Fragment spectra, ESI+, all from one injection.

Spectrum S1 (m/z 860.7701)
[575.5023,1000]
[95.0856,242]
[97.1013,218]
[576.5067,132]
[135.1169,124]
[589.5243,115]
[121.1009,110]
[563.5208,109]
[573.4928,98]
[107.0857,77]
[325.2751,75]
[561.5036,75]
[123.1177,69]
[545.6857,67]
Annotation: Likely formula C54H98O6 ([M+NH4]+, ion C54H102NO6+). Class: Glycerolipids. Observed at 1281 s. CE 30.
Fragment ions: m/z 575.5023 C37H67O4+ | m/z 135.1169 C10H15+ | m/z 121.1009 C9H13+ | m/z 107.0857 C8H11+ | m/z 97.1013 C7H13+ | m/z 95.0856 C7H11+

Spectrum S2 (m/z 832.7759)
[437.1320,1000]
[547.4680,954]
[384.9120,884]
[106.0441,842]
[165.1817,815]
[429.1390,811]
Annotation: No confident match or formula. Observed at 1281 s. CE 30.

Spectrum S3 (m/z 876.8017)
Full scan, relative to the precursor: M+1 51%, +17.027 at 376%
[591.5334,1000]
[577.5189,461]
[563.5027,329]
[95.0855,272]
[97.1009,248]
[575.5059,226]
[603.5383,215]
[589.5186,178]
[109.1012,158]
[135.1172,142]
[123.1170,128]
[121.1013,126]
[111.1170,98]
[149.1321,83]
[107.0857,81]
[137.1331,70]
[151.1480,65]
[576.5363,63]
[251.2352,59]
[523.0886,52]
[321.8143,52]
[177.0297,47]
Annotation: Lipid: TG 52:2 (C55H102O6, [M+NH4]+). Observed at 1282 s. CE 30.
Fragment ions: m/z 591.5334 C38H71O4+ | m/z 589.5186 C38H69O4+ | m/z 577.5189 C37H69O4+ | m/z 563.5027 C36H67O4+ | m/z 151.1480 C11H19+ | m/z 149.1321 C11H17+ | m/z 137.1331 C10H17+ | m/z 135.1172 C10H15+ | m/z 123.1170 C9H15+ | m/z 121.1013 C9H13+ | m/z 111.1170 C8H15+ | m/z 109.1012 C8H13+ | m/z 107.0857 C8H11+ | m/z 97.1009 C7H13+ | m/z 95.0855 C7H11+

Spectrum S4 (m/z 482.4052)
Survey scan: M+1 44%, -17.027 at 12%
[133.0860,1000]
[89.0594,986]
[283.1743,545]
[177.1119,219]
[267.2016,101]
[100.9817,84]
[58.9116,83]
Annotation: Likely formula C25H52O7 ([M+NH4]+, ion C25H56NO7+). Class: Organooxygen compounds. Observed at 1282 s. CE 30.
Candidates for C25H52O7 [M+NH4]+, with the chance of each: CCCCCCCCCCCCCOCCOCCOCCOCCOCCOCCO (0.28) | CCCCCCCCCCCC(C)OCCOCCOCCOCCOCCOCCO (in silico) (0.06) | none of these (0.66)
Fragment ions: m/z 283.1743 C12H27O7+ loss of C13H29N

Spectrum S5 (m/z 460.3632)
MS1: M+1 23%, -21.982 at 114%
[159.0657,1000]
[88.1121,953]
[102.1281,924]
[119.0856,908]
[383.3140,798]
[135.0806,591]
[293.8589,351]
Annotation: Ion formula C25H50NO6+; adduct and structure open. Observed at 1282 s. CE 30.
Fragment ions: m/z 383.3140 C23H43O4+ loss of C2H7NO2 | m/z 159.0657 C7H11O4+ | m/z 135.0806 C9H11O+ | m/z 119.0856 C9H11+

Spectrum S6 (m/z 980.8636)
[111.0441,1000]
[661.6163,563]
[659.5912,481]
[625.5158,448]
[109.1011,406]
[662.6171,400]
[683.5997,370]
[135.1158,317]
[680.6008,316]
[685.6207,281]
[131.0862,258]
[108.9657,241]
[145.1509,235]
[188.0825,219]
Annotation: Ion formula C63H114NO6+; adduct and structure open. Class: Glycerolipids. Observed at 1282 s. CE 30.
Fragment ions: m/z 661.6163 C46H79NO+• | m/z 188.0825 C12H12O2+• | m/z 135.1158 C10H15+ | m/z 131.0862 C10H11+ | m/z 111.0441 C6H7O2+ | m/z 109.1011 C8H13+

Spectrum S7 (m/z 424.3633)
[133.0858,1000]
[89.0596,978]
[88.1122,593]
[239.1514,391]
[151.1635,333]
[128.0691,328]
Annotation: Ion formula C22H50NO6+; adduct and structure open. Class: Organooxygen compounds. Observed at 1283 s. CE 30.

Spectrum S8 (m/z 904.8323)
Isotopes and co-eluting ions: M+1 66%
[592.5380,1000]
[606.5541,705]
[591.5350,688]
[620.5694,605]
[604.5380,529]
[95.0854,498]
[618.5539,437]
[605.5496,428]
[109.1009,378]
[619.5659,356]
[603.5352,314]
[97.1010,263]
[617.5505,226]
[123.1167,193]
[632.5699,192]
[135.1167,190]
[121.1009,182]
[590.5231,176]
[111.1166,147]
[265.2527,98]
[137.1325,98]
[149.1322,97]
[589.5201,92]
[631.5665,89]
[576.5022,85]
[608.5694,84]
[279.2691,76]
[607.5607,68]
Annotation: triacylglycerol; TG 54:2; C57H106O6; [M+NH4]+. Observed at 1283 s. CE 30.
Fragment ions: m/z 631.5665 C41H75O4+ | m/z 619.5659 C40H75O4+ | m/z 617.5505 C40H73O4+ | m/z 605.5496 C39H73O4+ | m/z 603.5352 C39H71O4+ | m/z 591.5350 C38H71O4+ | m/z 265.2527 C18H33O+ | m/z 149.1322 C11H17+ | m/z 137.1325 C10H17+ | m/z 135.1167 C10H15+ | m/z 123.1167 C9H15+ | m/z 121.1009 C9H13+ | m/z 111.1166 C8H15+ | m/z 109.1009 C8H13+ | m/z 97.1010 C7H13+ | m/z 95.0854 C7H11+

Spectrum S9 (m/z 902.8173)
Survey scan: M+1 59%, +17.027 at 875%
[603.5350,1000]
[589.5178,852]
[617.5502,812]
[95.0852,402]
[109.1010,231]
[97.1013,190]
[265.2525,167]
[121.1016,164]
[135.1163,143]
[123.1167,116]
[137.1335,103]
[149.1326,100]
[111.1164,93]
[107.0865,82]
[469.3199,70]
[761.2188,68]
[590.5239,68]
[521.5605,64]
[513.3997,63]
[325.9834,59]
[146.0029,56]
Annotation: [M+NH4]+ of TG 54:3, C57H104O6 (rule-based lipid annotation). Observed at 1284 s. CE 30.
Fragment ions: m/z 617.5502 C40H73O4+ | m/z 603.5350 C39H71O4+ | m/z 589.5178 C38H69O4+ | m/z 265.2525 C18H33O+ | m/z 149.1326 C11H17+ | m/z 135.1163 C10H15+ | m/z 123.1167 C9H15+ | m/z 121.1016 C9H13+ | m/z 111.1164 C8H15+ | m/z 109.1010 C8H13+ | m/z 97.1013 C7H13+ | m/z 95.0852 C7H11+

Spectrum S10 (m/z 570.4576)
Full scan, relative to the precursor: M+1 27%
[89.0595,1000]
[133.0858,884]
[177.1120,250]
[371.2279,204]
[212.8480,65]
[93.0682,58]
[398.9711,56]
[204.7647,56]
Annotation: Likely formula C29H60O9 ([M+NH4]+, ion C29H64NO9+). Class: Organooxygen compounds. Observed at 1284 s. CE 30.
Candidates for C29H60O9 [M+NH4]+, with the chance of each: CCCCCCCCCCCC(C)OCCOCCOCCOCCOCCOCCOCCOCCO (0.26) | CCCCCCCCCCCCCOCCOCCOCCOCCOCCOCCOCCOCCO (0.14) | CCCCCCCCCCC(CC)OCCOCCOCCOCCOCCOCCOCCOCCO (in silico) (0.04) | CCCCCCC(CCCCCC)OCCOCCOCCOCCOCCOCCOCCOCCO (in silico) (0.03) | none of these (0.53)
Fragment ions: m/z 371.2279 C16H35O9+ loss of C13H29N | m/z 177.1120 C8H17O4+ | m/z 133.0858 C6H13O3+ | m/z 89.0595 C4H9O2+

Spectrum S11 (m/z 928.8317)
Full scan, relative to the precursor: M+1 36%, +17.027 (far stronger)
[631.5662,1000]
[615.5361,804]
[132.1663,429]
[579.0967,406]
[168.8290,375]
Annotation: [M+NH4]+ of TG 56:4, C59H106O6 (rule-based lipid annotation). Observed at 1284 s. CE 30.
Fragment ions: m/z 631.5662 C41H75O4+

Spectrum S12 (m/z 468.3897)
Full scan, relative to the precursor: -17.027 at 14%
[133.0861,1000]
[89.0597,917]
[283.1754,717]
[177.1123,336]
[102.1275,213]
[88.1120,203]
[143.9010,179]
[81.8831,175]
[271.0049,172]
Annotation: Ion formula C24H54NO7+; adduct and structure open. Class: Organooxygen compounds. Observed at 1284 s. CE 30.
Fragment ions: m/z 283.1754 C12H27O7+ loss of C12H27N

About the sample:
Organism: Caenorhabditis elegans
Mass spectrometer: Thermo Orbitrap ID-X Tribrid
Study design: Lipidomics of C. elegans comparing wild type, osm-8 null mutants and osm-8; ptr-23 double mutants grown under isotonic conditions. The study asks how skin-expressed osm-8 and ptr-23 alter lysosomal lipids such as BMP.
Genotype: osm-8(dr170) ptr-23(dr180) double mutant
Time: day 1 adult
Material: whole worms (day 1 adults)
Method: positive mode lipidomics, C18
Medium: NGM plates with OP50, 51 mM NaCl
Dataset: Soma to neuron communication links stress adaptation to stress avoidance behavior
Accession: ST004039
